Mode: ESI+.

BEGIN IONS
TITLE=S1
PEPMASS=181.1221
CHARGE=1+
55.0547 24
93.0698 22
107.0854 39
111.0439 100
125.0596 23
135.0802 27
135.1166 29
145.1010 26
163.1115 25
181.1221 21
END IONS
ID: The ion is C11H17O2+. Retention time: 276 s.
Peak assignments: m/z 181.1221 precursor; m/z 163.1115 C11H15O+ (loss of H2O); m/z 145.1010 C11H13+ (loss of 2 H2O); m/z 135.1166 C10H15+ (loss of CH2O2); m/z 135.0802 C9H11O+ (loss of C2H6O); m/z 125.0596 C7H9O2+ (loss of C4H8); m/z 111.0439 C6H7O2+ (loss of C5H10); m/z 107.0854 C8H11+ (loss of C3H6O2); m/z 93.0698 C7H9+ (loss of C4H8O2); m/z 55.0547 C4H7+

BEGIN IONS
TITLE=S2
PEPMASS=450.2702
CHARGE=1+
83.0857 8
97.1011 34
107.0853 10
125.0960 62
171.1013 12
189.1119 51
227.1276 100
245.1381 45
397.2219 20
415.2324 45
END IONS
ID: Tentative composition C21H40NO9+. Retention time: 278 s.
Peak assignments: m/z 415.2324 C21H35O8+ (loss of H2O + NH3); m/z 397.2219 C21H33O7+ (loss of 2 H2O + NH3); m/z 245.1381 C12H21O5+; m/z 227.1276 C12H19O4+; m/z 189.1119 C9H17O4+; m/z 171.1013 C9H15O3+; m/z 125.0960 C8H13O+; m/z 107.0853 C8H11+; m/z 97.1011 C7H13+; m/z 83.0857 C6H11+

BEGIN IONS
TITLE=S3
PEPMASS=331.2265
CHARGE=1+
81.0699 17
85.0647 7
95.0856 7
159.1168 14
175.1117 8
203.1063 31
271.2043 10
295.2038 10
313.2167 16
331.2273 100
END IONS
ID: The ion is C21H31O3+. Retention time: 278 s.
Peak assignments: m/z 331.2273 precursor; m/z 313.2167 C21H29O2+ (loss of H2O); m/z 203.1063 C13H15O2+; m/z 175.1117 C12H15O+; m/z 159.1168 C12H15+; m/z 95.0856 C7H11+; m/z 85.0647 C5H9O+; m/z 81.0699 C6H9+

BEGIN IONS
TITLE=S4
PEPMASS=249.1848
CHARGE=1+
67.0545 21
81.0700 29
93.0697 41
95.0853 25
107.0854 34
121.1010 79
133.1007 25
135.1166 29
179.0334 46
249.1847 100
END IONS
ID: The ion is C16H25O2+. Retention time: 277 s.
Peak assignments: m/z 249.1847 precursor; m/z 135.1166 C10H15+; m/z 133.1007 C10H13+; m/z 121.1010 C9H13+; m/z 107.0854 C8H11+; m/z 95.0853 C7H11+; m/z 93.0697 C7H9+; m/z 81.0700 C6H9+; m/z 67.0545 C5H7+

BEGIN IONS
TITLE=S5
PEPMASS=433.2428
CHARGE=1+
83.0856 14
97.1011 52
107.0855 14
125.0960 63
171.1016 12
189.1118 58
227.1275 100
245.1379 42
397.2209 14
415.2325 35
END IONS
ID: Tentative composition C21H37O9+. Retention time: 279 s.
Peak assignments: m/z 415.2325 C21H35O8+ (loss of H2O); m/z 397.2209 C21H33O7+ (loss of 2 H2O); m/z 245.1379 C12H21O5+; m/z 227.1275 C12H19O4+; m/z 189.1118 C9H17O4+; m/z 171.1016 C9H15O3+; m/z 125.0960 C8H13O+; m/z 107.0855 C8H11+; m/z 97.1011 C7H13+; m/z 83.0856 C6H11+

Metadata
Mass spectrometer: Q Exactive
Sample: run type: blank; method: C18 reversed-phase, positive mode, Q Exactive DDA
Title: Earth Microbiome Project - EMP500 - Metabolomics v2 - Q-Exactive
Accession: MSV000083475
